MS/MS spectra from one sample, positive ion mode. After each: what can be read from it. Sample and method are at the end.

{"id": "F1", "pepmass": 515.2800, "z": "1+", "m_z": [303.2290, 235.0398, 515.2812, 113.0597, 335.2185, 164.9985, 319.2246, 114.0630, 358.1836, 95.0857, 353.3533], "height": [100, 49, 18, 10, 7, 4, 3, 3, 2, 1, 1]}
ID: No annotation. RT 369 s.

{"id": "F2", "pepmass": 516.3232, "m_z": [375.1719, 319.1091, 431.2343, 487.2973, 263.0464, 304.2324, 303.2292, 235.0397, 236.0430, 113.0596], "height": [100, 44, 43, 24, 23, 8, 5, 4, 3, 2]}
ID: Unassigned. RT 370 s.

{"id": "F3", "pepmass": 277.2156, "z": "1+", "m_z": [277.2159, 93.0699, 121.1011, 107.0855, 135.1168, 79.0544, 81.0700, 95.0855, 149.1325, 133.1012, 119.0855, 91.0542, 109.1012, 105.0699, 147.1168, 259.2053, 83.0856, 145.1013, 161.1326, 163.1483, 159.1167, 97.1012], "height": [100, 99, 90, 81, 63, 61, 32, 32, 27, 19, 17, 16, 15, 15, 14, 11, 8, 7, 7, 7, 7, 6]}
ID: Composition C18H29O2+; not identified further. RT 373 s.
Fragment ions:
- 277.2159: C18H29O2+ precursor
- 259.2053: C18H27O+ loss of H2O
- 163.1483: C12H19+
- 161.1326: C12H17+
- 159.1167: C12H15+
- 149.1325: C11H17+
- 147.1168: C11H15+
- 145.1013: C11H13+
- 135.1168: C10H15+
- 133.1012: C10H13+
- 121.1011: C9H13+
- 119.0855: C9H11+
- 109.1012: C8H13+
- 107.0855: C8H11+
- 105.0699: C8H9+
- 97.1012: C7H13+
- 95.0855: C7H11+
- 93.0699: C7H9+
- 91.0542: C7H7+
- 83.0856: C6H11+
- 81.0700: C6H9+
- 79.0544: C6H7+

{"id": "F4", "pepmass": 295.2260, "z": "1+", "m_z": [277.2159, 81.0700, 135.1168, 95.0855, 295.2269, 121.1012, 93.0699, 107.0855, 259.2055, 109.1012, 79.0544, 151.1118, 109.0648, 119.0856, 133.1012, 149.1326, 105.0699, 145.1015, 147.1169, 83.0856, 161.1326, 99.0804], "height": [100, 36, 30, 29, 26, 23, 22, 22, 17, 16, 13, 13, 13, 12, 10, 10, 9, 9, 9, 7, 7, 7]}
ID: Composition C18H31O3+; not identified further. RT 374 s.
Fragment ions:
- 295.2269: C18H31O3+ precursor
- 277.2159: C18H29O2+ loss of H2O
- 259.2055: C18H27O+ loss of 2 H2O
- 161.1326: C12H17+
- 151.1118: C10H15O+
- 149.1326: C11H17+
- 147.1169: C11H15+
- 145.1015: C11H13+
- 135.1168: C10H15+
- 133.1012: C10H13+
- 121.1012: C9H13+
- 119.0856: C9H11+
- 109.1012: C8H13+
- 109.0648: C7H9O+
- 107.0855: C8H11+
- 105.0699: C8H9+
- 99.0804: C6H11O+
- 95.0855: C7H11+
- 93.0699: C7H9+
- 83.0856: C6H11+
- 81.0700: C6H9+
- 79.0544: C6H7+

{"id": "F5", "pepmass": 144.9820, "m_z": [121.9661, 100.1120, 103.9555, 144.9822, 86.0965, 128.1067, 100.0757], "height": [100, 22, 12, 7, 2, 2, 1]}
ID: No confident match or formula. RT 377 s.

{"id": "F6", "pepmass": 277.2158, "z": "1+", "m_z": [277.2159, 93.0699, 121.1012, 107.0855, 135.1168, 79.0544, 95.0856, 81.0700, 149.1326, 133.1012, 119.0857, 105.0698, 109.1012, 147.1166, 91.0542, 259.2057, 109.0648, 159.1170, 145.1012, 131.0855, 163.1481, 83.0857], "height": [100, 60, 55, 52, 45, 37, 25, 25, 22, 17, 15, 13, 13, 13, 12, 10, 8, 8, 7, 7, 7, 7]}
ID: Composition C18H29O2+; not identified further. RT 380 s.
Fragment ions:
- 277.2159: C18H29O2+ precursor
- 259.2057: C18H27O+ loss of H2O
- 163.1481: C12H19+
- 159.1170: C12H15+
- 149.1326: C11H17+
- 147.1166: C11H15+
- 145.1012: C11H13+
- 135.1168: C10H15+
- 133.1012: C10H13+
- 131.0855: C10H11+
- 121.1012: C9H13+
- 119.0857: C9H11+
- 109.1012: C8H13+
- 109.0648: C7H9O+
- 107.0855: C8H11+
- 105.0698: C8H9+
- 95.0856: C7H11+
- 93.0699: C7H9+
- 91.0542: C7H7+
- 83.0857: C6H11+
- 81.0700: C6H9+
- 79.0544: C6H7+

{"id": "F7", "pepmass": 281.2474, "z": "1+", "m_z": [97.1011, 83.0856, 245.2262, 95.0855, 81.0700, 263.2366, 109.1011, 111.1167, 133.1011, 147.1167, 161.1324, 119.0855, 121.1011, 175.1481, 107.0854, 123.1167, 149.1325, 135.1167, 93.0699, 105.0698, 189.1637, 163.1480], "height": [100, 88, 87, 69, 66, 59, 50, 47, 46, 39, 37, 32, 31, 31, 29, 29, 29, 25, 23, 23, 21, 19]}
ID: Composition C18H33O2+; not identified further. Likely class: Fatty Acyls. RT 383 s.
Fragment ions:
- 263.2366: C18H31O+ loss of H2O
- 245.2262: C18H29+ loss of 2 H2O
- 163.1480: C12H19+
- 149.1325: C11H17+
- 147.1167: C11H15+
- 135.1167: C10H15+
- 133.1011: C10H13+
- 123.1167: C9H15+
- 121.1011: C9H13+
- 119.0855: C9H11+
- 111.1167: C8H15+
- 109.1011: C8H13+
- 107.0854: C8H11+
- 105.0698: C8H9+
- 97.1011: C7H13+
- 95.0855: C7H11+
- 93.0699: C7H9+
- 83.0856: C6H11+
- 81.0700: C6H9+

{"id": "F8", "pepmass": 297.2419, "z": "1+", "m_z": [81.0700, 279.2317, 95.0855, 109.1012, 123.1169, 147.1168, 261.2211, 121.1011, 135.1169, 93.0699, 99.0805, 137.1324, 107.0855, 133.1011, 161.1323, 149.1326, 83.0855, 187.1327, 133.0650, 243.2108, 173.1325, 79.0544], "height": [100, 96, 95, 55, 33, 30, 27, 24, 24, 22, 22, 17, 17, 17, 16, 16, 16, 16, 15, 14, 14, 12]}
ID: Composition C18H33O3+; not identified further. RT 384 s.
Fragment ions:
- 279.2317: C18H31O2+ loss of H2O
- 261.2211: C18H29O+ loss of 2 H2O
- 243.2108: C18H27+ loss of 3 H2O
- 187.1327: C10H19O3+
- 161.1323: C12H17+
- 149.1326: C11H17+
- 147.1168: C11H15+
- 137.1324: C10H17+
- 135.1169: C10H15+
- 133.1011: C10H13+
- 133.0650: C9H9O+
- 123.1169: C9H15+
- 121.1011: C9H13+
- 109.1012: C8H13+
- 107.0855: C8H11+
- 99.0805: C6H11O+
- 95.0855: C7H11+
- 93.0699: C7H9+
- 83.0855: C6H11+
- 81.0700: C6H9+
- 79.0544: C6H7+

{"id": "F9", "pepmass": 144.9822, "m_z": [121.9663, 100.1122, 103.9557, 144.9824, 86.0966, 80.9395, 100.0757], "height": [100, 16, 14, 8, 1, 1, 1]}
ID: No confident match or formula. RT 388 s.

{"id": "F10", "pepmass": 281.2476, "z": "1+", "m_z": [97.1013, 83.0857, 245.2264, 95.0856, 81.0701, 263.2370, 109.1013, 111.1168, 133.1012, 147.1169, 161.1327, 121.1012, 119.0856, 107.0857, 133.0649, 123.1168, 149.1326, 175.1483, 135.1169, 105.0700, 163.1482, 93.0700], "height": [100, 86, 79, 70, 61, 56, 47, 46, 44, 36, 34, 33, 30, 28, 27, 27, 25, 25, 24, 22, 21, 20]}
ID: Ion C18H33O2+, likely [M+H]+ of C18H32O2; structure open. Likely class: Fatty Acyls. RT 389 s.
Fragment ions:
- 263.2370: C18H31O+ loss of H2O
- 245.2264: C18H29+ loss of 2 H2O
- 163.1482: C12H19+
- 149.1326: C11H17+
- 147.1169: C11H15+
- 135.1169: C10H15+
- 133.1012: C10H13+
- 123.1168: C9H15+
- 121.1012: C9H13+
- 119.0856: C9H11+
- 111.1168: C8H15+
- 109.1013: C8H13+
- 107.0857: C8H11+
- 105.0700: C8H9+
- 97.1013: C7H13+
- 95.0856: C7H11+
- 93.0700: C7H9+
- 83.0857: C6H11+
- 81.0701: C6H9+

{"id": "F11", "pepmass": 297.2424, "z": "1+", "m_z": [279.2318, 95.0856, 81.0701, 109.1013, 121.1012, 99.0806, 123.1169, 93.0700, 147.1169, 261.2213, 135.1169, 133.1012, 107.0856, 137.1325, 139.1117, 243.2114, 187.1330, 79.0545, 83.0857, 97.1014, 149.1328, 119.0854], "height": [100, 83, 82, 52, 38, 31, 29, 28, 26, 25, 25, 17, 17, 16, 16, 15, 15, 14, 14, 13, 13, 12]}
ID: Composition C18H33O3+; not identified further. RT 390 s.
Fragment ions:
- 279.2318: C18H31O2+ loss of H2O
- 261.2213: C18H29O+ loss of 2 H2O
- 243.2114: C18H27+ loss of 3 H2O
- 187.1330: C10H19O3+
- 149.1328: C11H17+
- 147.1169: C11H15+
- 139.1117: C9H15O+
- 137.1325: C10H17+
- 135.1169: C10H15+
- 133.1012: C10H13+
- 123.1169: C9H15+
- 121.1012: C9H13+
- 119.0854: C9H11+
- 109.1013: C8H13+
- 107.0856: C8H11+
- 99.0806: C6H11O+
- 97.1014: C7H13+
- 95.0856: C7H11+
- 93.0700: C7H9+
- 83.0857: C6H11+
- 81.0701: C6H9+
- 79.0545: C6H7+

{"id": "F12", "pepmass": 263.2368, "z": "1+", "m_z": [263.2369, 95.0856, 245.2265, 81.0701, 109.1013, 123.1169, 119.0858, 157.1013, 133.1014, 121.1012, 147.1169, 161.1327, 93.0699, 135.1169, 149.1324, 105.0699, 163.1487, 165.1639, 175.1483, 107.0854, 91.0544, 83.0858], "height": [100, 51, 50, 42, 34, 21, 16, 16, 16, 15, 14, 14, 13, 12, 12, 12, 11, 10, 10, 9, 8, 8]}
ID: Composition C18H31O+; not identified further. Likely class: Fatty Acyls. Possibly formed in the source. RT 392 s.
Fragment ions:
- 263.2369: C18H31O+ precursor
- 245.2265: C18H29+ loss of H2O
- 175.1483: C13H19+ loss of C5H12O
- 165.1639: C12H21+ loss of C6H10O
- 163.1487: C12H19+
- 161.1327: C12H17+
- 149.1324: C11H17+
- 147.1169: C11H15+
- 135.1169: C10H15+
- 133.1014: C10H13+
- 123.1169: C9H15+
- 121.1012: C9H13+
- 119.0858: C9H11+
- 109.1013: C8H13+
- 107.0854: C8H11+
- 105.0699: C8H9+
- 95.0856: C7H11+
- 93.0699: C7H9+
- 91.0544: C7H7+
- 83.0858: C6H11+
- 81.0701: C6H9+

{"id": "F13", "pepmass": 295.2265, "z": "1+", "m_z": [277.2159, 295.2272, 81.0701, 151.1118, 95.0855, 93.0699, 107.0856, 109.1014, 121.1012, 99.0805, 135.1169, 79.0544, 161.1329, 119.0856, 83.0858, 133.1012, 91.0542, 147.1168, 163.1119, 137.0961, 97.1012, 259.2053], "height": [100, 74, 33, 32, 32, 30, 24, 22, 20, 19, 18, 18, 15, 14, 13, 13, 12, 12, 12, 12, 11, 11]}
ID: Ion C18H31O3+, likely [M+H]+ of C18H30O3; structure open. RT 394 s.
Fragment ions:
- 295.2272: C18H31O3+ precursor
- 277.2159: C18H29O2+ loss of H2O
- 259.2053: C18H27O+ loss of 2 H2O
- 163.1119: C11H15O+
- 161.1329: C12H17+
- 151.1118: C10H15O+
- 147.1168: C11H15+
- 137.0961: C9H13O+
- 135.1169: C10H15+
- 133.1012: C10H13+
- 121.1012: C9H13+
- 119.0856: C9H11+
- 109.1014: C8H13+
- 107.0856: C8H11+
- 99.0805: C6H11O+
- 97.1012: C7H13+
- 95.0855: C7H11+
- 93.0699: C7H9+
- 91.0542: C7H7+
- 83.0858: C6H11+
- 81.0701: C6H9+
- 79.0544: C6H7+

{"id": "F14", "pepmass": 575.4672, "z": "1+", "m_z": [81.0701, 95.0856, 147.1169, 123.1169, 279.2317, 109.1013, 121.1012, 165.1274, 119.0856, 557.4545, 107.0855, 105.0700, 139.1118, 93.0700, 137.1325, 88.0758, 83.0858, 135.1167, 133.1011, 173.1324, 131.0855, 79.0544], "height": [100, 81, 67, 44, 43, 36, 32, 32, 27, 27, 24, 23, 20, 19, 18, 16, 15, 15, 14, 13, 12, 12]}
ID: Tentative composition C36H63O5+. RT 397 s.
Fragment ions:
- 557.4545: C36H61O4+ loss of H2O
- 279.2317: C18H31O2+
- 173.1324: C13H17+
- 165.1274: C11H17O+
- 147.1169: C11H15+
- 139.1118: C9H15O+
- 137.1325: C10H17+
- 135.1167: C10H15+
- 133.1011: C10H13+
- 131.0855: C10H11+
- 123.1169: C9H15+
- 121.1012: C9H13+
- 119.0856: C9H11+
- 109.1013: C8H13+
- 107.0855: C8H11+
- 105.0700: C8H9+
- 95.0856: C7H11+
- 93.0700: C7H9+
- 83.0858: C6H11+
- 81.0701: C6H9+
- 79.0544: C6H7+

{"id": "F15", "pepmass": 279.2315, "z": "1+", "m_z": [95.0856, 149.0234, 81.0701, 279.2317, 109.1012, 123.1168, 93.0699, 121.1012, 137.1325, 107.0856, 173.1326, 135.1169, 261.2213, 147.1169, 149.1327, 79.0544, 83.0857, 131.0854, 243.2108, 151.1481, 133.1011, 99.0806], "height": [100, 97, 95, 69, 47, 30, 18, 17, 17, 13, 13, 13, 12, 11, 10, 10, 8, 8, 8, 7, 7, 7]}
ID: Composition C18H31O2+; not identified further. Likely class: Fatty Acyls. RT 399 s.
Fragment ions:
- 279.2317: C18H31O2+ precursor
- 261.2213: C18H29O+ loss of H2O
- 243.2108: C18H27+ loss of 2 H2O
- 151.1481: C11H19+
- 149.1327: C11H17+
- 147.1169: C11H15+
- 137.1325: C10H17+
- 135.1169: C10H15+
- 133.1011: C10H13+
- 131.0854: C10H11+
- 123.1168: C9H15+
- 121.1012: C9H13+
- 109.1012: C8H13+
- 107.0856: C8H11+
- 99.0806: C6H11O+
- 95.0856: C7H11+
- 93.0699: C7H9+
- 83.0857: C6H11+
- 81.0701: C6H9+
- 79.0544: C6H7+

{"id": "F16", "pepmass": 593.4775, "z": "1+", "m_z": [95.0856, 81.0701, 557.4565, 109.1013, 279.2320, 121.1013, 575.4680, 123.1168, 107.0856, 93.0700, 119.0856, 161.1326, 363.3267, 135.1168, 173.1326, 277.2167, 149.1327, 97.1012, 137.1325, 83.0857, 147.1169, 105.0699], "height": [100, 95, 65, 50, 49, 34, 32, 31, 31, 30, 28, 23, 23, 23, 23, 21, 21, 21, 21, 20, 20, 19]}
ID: Tentative composition C36H65O6+. RT 409 s.
Fragment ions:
- 575.4680: C36H63O5+ loss of H2O
- 557.4565: C36H61O4+ loss of 2 H2O
- 363.3267: C24H43O2+
- 279.2320: C18H31O2+
- 277.2167: C18H29O2+
- 173.1326: C13H17+
- 161.1326: C12H17+
- 149.1327: C11H17+
- 147.1169: C11H15+
- 137.1325: C10H17+
- 135.1168: C10H15+
- 123.1168: C9H15+
- 121.1013: C9H13+
- 119.0856: C9H11+
- 109.1013: C8H13+
- 107.0856: C8H11+
- 105.0699: C8H9+
- 97.1012: C7H13+
- 95.0856: C7H11+
- 93.0700: C7H9+
- 83.0857: C6H11+
- 81.0701: C6H9+

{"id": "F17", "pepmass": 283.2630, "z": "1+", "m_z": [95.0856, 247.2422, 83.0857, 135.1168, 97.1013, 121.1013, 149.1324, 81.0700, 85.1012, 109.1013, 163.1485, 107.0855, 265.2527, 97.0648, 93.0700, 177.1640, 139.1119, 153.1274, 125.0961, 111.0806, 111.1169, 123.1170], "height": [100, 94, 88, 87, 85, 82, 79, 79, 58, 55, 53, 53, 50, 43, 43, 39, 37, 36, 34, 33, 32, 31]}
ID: Composition C18H35O2+; not identified further. RT 412 s.
Fragment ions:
- 265.2527: C18H33O+ loss of H2O
- 247.2422: C18H31+ loss of 2 H2O
- 153.1274: C10H17O+
- 149.1324: C11H17+
- 139.1119: C9H15O+
- 135.1168: C10H15+
- 125.0961: C8H13O+
- 123.1170: C9H15+
- 121.1013: C9H13+
- 111.1169: C8H15+
- 111.0806: C7H11O+
- 109.1013: C8H13+
- 107.0855: C8H11+
- 97.1013: C7H13+
- 97.0648: C6H9O+
- 95.0856: C7H11+
- 93.0700: C7H9+
- 85.1012: C6H13+
- 83.0857: C6H11+
- 81.0700: C6H9+

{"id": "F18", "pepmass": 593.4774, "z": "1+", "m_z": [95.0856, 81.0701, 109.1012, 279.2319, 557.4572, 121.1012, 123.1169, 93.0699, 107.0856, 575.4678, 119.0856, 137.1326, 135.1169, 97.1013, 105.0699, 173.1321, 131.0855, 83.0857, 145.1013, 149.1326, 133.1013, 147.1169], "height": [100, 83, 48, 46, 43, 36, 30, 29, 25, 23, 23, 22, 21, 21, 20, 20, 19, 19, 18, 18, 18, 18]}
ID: Tentative composition C36H65O6+. RT 415 s.
Fragment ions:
- 575.4678: C36H63O5+ loss of H2O
- 557.4572: C36H61O4+ loss of 2 H2O
- 279.2319: C18H31O2+
- 173.1321: C13H17+
- 149.1326: C11H17+
- 147.1169: C11H15+
- 145.1013: C11H13+
- 137.1326: C10H17+
- 135.1169: C10H15+
- 133.1013: C10H13+
- 131.0855: C10H11+
- 123.1169: C9H15+
- 121.1012: C9H13+
- 119.0856: C9H11+
- 109.1012: C8H13+
- 107.0856: C8H11+
- 105.0699: C8H9+
- 97.1013: C7H13+
- 95.0856: C7H11+
- 93.0699: C7H9+
- 83.0857: C6H11+
- 81.0701: C6H9+

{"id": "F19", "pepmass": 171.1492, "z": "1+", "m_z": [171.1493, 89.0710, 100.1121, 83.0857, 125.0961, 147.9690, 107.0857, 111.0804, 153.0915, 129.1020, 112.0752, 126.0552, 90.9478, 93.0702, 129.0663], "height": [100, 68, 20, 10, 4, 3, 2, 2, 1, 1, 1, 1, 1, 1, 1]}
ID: Ion C9H19N2O+, likely [M+H]+ of C9H18N2O; structure open. RT 423 s.
Structure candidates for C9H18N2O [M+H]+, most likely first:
- 1-Cyclohexyl-3-ethylurea, CCNC(=O)NC1CCCCC1, p=24%
- 2-amino-N-cyclohexylpropanamide, CC(N)C(=O)NC1CCCCC1, p=7%
- something else, p=69%
Fragment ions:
- 171.1493: C9H19N2O+ precursor
- 125.0961: C8H13O+ loss of CH6N2
- 100.1121: C6H14N+ loss of C3H5NO
- 89.0710: C3H9N2O+ loss of C6H10
- 83.0857: C6H11+ loss of C3H8N2O

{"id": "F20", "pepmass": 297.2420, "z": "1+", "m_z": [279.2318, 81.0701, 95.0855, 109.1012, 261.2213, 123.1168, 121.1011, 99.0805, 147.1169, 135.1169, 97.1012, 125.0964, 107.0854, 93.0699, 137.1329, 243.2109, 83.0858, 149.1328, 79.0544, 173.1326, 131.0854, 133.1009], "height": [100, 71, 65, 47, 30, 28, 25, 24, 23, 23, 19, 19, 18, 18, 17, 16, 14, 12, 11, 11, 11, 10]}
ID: Composition C18H33O3+; not identified further. RT 432 s.
Fragment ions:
- 279.2318: C18H31O2+ loss of H2O
- 261.2213: C18H29O+ loss of 2 H2O
- 243.2109: C18H27+ loss of 3 H2O
- 149.1328: C11H17+
- 147.1169: C11H15+
- 137.1329: C10H17+
- 135.1169: C10H15+
- 133.1009: C10H13+
- 131.0854: C10H11+
- 125.0964: C8H13O+
- 123.1168: C9H15+
- 121.1011: C9H13+
- 109.1012: C8H13+
- 107.0854: C8H11+
- 99.0805: C6H11O+
- 97.1012: C7H13+
- 95.0855: C7H11+
- 93.0699: C7H9+
- 83.0858: C6H11+
- 81.0701: C6H9+
- 79.0544: C6H7+

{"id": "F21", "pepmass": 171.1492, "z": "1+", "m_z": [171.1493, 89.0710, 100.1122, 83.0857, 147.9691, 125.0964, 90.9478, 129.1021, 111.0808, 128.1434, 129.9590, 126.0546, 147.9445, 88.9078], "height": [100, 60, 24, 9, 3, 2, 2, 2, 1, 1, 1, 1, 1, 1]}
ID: Ion C9H19N2O+, likely [M+H]+ of C9H18N2O; structure open. RT 433 s.
Structure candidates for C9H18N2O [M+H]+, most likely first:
- 1-Cyclohexyl-3-ethylurea, CCNC(=O)NC1CCCCC1, p=24%
- 2-amino-N-cyclohexylpropanamide, CC(N)C(=O)NC1CCCCC1, p=7%
- something else, p=69%
Fragment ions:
- 171.1493: C9H19N2O+ precursor
- 100.1122: C6H14N+ loss of C3H5NO
- 89.0710: C3H9N2O+ loss of C6H10
- 83.0857: C6H11+ loss of C3H8N2O

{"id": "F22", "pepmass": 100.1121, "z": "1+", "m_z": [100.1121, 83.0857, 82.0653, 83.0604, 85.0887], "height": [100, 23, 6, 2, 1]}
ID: Composition C6H14N+; not identified further. RT 434 s.
Fragment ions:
- 100.1121: C6H14N+ precursor
- 83.0857: C6H11+ loss of NH3

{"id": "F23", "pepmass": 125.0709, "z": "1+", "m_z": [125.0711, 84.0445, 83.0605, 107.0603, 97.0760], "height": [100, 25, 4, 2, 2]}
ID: Composition C6H9N2O+; not identified further. RT 436 s.
Fragment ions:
- 125.0711: C6H9N2O+ precursor
- 107.0603: C6H7N2+ loss of H2O
- 97.0760: C5H9N2+ loss of CO
- 84.0445: C4H6NO+ loss of C2H3N
- 83.0605: C4H7N2+ loss of C2H2O

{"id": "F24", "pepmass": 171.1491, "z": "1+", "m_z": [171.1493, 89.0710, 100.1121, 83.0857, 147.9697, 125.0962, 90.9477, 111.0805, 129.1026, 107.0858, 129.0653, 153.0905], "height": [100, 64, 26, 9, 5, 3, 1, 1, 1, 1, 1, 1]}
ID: Ion C9H19N2O+, likely [M+H]+ of C9H18N2O; structure open. RT 439 s.
Structure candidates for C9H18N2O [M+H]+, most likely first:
- 1-Cyclohexyl-3-ethylurea, CCNC(=O)NC1CCCCC1, p=24%
- 2-amino-N-cyclohexylpropanamide, CC(N)C(=O)NC1CCCCC1, p=7%
- something else, p=69%
Fragment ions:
- 171.1493: C9H19N2O+ precursor
- 125.0962: C8H13O+ loss of CH6N2
- 100.1121: C6H14N+ loss of C3H5NO
- 89.0710: C3H9N2O+ loss of C6H10
- 83.0857: C6H11+ loss of C3H8N2O

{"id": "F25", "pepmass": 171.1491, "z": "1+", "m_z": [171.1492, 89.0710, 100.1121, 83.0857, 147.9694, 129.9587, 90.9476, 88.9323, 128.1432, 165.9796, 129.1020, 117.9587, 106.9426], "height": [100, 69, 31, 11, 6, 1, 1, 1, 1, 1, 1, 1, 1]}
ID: Ion C9H19N2O+, likely [M+H]+ of C9H18N2O; structure open. RT 445 s.
Structure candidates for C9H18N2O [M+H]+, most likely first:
- 1-Cyclohexyl-3-ethylurea, CCNC(=O)NC1CCCCC1, p=24%
- 2-amino-N-cyclohexylpropanamide, CC(N)C(=O)NC1CCCCC1, p=7%
- something else, p=69%
Fragment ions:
- 171.1492: C9H19N2O+ precursor
- 100.1121: C6H14N+ loss of C3H5NO
- 89.0710: C3H9N2O+ loss of C6H10
- 83.0857: C6H11+ loss of C3H8N2O

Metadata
Species: Homo sapiens
Acquired on: Q Exactive
Material: tooth powder
Clinical group: no disease reported
Method: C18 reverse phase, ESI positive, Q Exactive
Extract: methanol-water (1:1)
Dataset: phase2 1000 teeth
Repository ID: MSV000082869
